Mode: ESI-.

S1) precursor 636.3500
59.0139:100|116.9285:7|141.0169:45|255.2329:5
No confident match or formula. Collision energy 27.5.

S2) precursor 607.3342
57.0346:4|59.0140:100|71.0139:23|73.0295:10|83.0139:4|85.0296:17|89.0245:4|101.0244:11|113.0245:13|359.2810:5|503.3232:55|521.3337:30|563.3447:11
Peaks explained: 521.3337 C26H49O10-, 503.3232 C26H47O9-, 59.0140 C2H3O2-. Ion C29H51O13-, likely [M-H]- of C29H52O13; structure open. Confidence 0.93. Collision energy 27.5.

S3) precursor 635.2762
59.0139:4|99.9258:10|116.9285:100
Not annotated. Collision energy 27.5.

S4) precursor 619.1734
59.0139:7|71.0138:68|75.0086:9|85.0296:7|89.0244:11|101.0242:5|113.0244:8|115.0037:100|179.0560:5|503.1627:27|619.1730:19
Fragment formulas: 115.0037 C4H3O4-, 71.0138 C3H3O2-. Ion formula C22H35O20-; adduct and structure open. Confidence 0.98. Collision energy 27.5.

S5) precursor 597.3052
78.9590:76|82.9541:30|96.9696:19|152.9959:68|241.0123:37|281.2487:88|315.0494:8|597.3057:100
Fragments: 281.2487 C18H33O2-, 152.9959 C3H6O5P-, 78.9590 O3P-. Lipid: LPI 18:1 (C27H51O12P, [M-H]-). Collision energy 27.5.

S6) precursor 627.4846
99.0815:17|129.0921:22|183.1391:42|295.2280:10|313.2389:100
Main product ions: 313.2389 C18H33O4-, 183.1391 C11H19O2-, 129.0921 C7H13O2-. Ion formula C36H67O8-; adduct and structure open. Confidence 0.99. Collision energy 27.5.

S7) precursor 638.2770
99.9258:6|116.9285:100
Unassigned. Collision energy 27.5.

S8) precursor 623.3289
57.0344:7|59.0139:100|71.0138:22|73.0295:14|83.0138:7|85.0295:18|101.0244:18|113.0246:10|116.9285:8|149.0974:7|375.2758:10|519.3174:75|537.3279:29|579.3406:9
Assigned ions: 537.3279 C26H49O11-, 519.3174 C26H47O10-, 101.0244 C4H5O3-, 85.0295 C4H5O2-, 71.0138 C3H3O2-, 59.0139 C2H3O2-. Ion formula C29H51O14-; adduct and structure open. Confidence 0.95. Collision energy 27.5.

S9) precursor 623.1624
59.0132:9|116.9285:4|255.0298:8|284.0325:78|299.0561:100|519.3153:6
Peaks explained: 299.0561 C16H11O6-, 59.0132 C2H3O2-. Ion C28H31O16-, likely [M-H]- of C28H32O16; structure open. Confidence 0.97. Collision energy 27.5.

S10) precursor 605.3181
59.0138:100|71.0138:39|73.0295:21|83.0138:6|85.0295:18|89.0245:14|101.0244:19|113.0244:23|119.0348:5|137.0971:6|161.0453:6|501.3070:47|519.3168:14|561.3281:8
Peaks explained: 501.3070 C26H45O9-, 113.0244 C5H5O3-, 101.0244 C4H5O3-, 73.0295 C3H5O2-, 71.0138 C3H3O2-, 59.0138 C2H3O2-. Ion formula C29H49O13-; adduct and structure open. Confidence 0.93. Collision energy 27.5.

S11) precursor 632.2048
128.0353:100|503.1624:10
Fragments: 503.1624 C18H31O16-, 128.0353 C5H6NO3-. Precursor ion composition C23H38NO19-; no structure assigned. Collision energy 27.5.

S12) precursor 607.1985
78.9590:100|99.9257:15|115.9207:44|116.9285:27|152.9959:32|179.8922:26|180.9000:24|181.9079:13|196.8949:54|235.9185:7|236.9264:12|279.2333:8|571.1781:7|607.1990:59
No confident match or formula. Collision energy 27.5.

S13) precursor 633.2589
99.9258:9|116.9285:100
Not annotated. Collision energy 27.5.

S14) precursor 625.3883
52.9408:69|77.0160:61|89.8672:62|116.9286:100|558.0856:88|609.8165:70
Not annotated. Collision energy 27.5.

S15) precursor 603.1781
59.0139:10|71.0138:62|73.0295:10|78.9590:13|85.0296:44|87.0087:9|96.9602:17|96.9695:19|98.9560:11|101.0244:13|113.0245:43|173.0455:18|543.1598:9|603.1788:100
Ion formula C22H35O19-; adduct and structure open. Confidence 0.91. Collision energy 27.5.

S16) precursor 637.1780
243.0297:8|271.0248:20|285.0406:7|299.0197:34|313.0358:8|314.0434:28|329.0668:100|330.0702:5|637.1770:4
Main product ions: 329.0668 C17H13O7-, 313.0358 C16H9O7-, 285.0406 C15H9O6-. Ombuoside, C29H34O16, [M-H]-, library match (level 2). SMILES COc1cc(O)c2c(=O)c(OC3OC(COC4OC(C)C(O)C(O)C4O)C(O)C(O)C3O)c(-c3ccc(OC)c(O)c3)oc2c1 A positional isomer or stereoisomer could give the same spectrum. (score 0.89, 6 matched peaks). Collision energy 27.5.

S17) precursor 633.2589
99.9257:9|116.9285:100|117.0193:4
Unknown. Collision energy 27.5.

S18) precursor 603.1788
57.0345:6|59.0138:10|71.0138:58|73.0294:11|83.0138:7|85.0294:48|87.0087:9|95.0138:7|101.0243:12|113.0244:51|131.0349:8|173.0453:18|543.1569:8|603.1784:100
Fragments: 113.0244 C5H5O3-, 71.0138 C3H3O2-. Ion formula C22H35O19-; adduct and structure open. Confidence 0.91. Collision energy 27.5.

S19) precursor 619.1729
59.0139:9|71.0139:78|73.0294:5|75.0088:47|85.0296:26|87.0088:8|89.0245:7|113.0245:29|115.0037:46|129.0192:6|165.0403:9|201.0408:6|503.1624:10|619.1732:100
Assigned ions: 115.0037 C4H3O4-, 113.0245 C5H5O3-, 75.0088 C2H3O3-, 71.0139 C3H3O2-. Ion formula C22H35O20-; adduct and structure open. Confidence 0.98. Collision energy 27.5.

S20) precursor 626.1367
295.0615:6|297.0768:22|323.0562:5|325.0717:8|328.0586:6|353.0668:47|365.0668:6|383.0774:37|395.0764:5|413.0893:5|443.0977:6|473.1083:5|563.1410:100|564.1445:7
Fragments: 383.0774 C20H15O8-, 365.0668 C20H13O7-, 353.0668 C19H13O7-, 325.0717 C18H13O6-, 297.0768 C17H13O5-, 295.0615 C17H11O5-. Level 4: C26H29NO17 | [M-H]-. Collision energy 27.5.

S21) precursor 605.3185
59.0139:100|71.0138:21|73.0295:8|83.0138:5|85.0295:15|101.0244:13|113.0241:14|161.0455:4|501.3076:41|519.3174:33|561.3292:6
Fragments: 519.3174 C26H47O10-, 501.3076 C26H45O9-, 59.0139 C2H3O2-. Ion C29H49O13-, likely [M-H]- of C29H50O13; structure open. Confidence 0.92. Collision energy 27.5.

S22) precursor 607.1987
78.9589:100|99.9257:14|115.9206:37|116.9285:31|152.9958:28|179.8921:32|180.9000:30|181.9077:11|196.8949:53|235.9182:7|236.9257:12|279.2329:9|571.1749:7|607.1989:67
No annotation. Collision energy 27.5.

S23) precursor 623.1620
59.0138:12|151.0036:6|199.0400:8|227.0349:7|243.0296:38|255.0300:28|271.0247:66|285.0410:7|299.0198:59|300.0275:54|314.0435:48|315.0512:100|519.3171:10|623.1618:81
Fragments: 315.0512 C16H11O7-, 243.0296 C13H7O5-, 227.0349 C13H7O4-, 199.0400 C12H7O3-. [M-H]- of isorhamnetin-3-O-rutinoside (C28H32O16); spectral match. COc1cc(-c2oc3cc(O)cc(O)c3c(=O)c2OC2OC(COC3OC(C)C(O)C(O)C3O)C(O)C(O)C2O)ccc1O Ambiguous: COc1cc(-c2oc3cc(O)cc(O)c3c(=O)c2OCC2OC(OC3OC(C)C(O)C(O)C3O)C(O)C(O)C2O)ccc1O fits too. Collision energy 27.5.

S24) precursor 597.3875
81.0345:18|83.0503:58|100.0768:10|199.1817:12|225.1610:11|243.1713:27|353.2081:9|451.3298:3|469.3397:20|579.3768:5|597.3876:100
Main product ions: 469.3397 C24H45N4O5-, 243.1713 C12H23N2O3-, 83.0503 C5H7O-. Ion C30H53N4O8-, likely [M-H]- of C30H54N4O8; structure open. Likely class: Fatty Acyls. Confidence 1.00. Collision energy 27.5.
Possible structures for C30H54N4O8 [M-H]- (probability): O=C(O)CCCCC(=O)NCCCCCCNC(=O)CCCCC(=O)NCCCCCCNC(=O)CCCCC(=O)O (in silico) (0.16); O=C(O)CCCCCNC(=O)CCCCCNC(=O)CCCCCNC(=O)CCCCCNC(=O)CCCCC(=O)O (0.07); none of these (0.77)

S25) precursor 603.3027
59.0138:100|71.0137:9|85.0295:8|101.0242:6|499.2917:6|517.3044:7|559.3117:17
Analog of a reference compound (C=C1C(OC2OC(CO)C(O)C(O)C2O)CC2C(C)(C)C(O)CCC2(C)C1CCC(C)=CCOC(=O)CC(=O)O); mass difference +34.0055, +H2O2. Ion C29H47O13-, neutral C29H48O13. Most simply two hydroxyls across a double bond, position undetermined. Collision energy 27.5.

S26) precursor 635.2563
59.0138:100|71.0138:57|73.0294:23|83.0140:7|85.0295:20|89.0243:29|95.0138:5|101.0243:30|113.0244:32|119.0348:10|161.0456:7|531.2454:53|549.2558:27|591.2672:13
Assigned ions: 531.2454 C25H39O12-, 113.0244 C5H5O3-, 71.0138 C3H3O2-, 59.0138 C2H3O2-. Ion C28H43O16-, likely [M-H]- of C28H44O16; structure open. Confidence 0.94. Collision energy 27.5.

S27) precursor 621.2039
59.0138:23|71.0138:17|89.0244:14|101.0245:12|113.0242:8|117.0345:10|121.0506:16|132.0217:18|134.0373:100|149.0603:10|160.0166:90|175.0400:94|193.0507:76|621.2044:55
Assigned ions: 193.0507 C10H9O4-, 175.0400 C10H7O3-, 59.0138 C2H3O2-. Ion formula C26H37O17-; adduct and structure open. Confidence 0.98. Collision energy 27.5.

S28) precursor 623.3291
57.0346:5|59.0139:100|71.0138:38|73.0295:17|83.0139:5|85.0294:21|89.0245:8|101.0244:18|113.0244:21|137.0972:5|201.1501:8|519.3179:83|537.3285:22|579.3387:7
Peaks explained: 519.3179 C26H47O10-, 59.0139 C2H3O2-. Ion C29H51O14-, likely [M-H]- of C29H52O14; structure open. Confidence 0.95. Collision energy 27.5.

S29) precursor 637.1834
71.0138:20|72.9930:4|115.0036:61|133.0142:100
Assigned ions: 133.0142 C4H5O5-, 115.0036 C4H3O4-, 71.0138 C3H3O2-. Precursor ion composition C22H37O21-; no structure assigned. Collision energy 27.5.

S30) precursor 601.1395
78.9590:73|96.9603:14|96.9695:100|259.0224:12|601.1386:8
No annotation. Collision energy 27.5.

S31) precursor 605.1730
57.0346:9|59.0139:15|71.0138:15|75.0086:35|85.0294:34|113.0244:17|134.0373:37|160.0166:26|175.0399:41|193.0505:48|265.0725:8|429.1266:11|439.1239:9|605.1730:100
Main product ions: 193.0505 C10H9O4-, 175.0399 C10H7O3-. Tentative composition C25H33O17-. Confidence 0.64. Collision energy 27.5.

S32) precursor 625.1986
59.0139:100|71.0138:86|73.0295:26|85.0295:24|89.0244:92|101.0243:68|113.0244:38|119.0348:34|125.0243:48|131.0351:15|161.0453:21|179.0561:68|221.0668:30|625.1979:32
Fragment formulas: 179.0561 C6H11O6-, 89.0244 C3H5O3-, 71.0138 C3H3O2-, 59.0139 C2H3O2-. Ion formula C25H37O18-; adduct and structure open. Confidence 0.95. Collision energy 27.5.

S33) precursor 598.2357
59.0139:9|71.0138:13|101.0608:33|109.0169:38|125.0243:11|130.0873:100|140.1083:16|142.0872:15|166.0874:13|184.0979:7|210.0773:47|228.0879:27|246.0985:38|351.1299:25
Precursor ion composition C24H40NO16-; no structure assigned. Collision energy 27.5.

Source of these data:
Source given for the study: Triticum aestivum
Instrument: Q Exactive
Dataset: Reference metabolome of Triticum aestivum, several tissues, redundant spectra removed
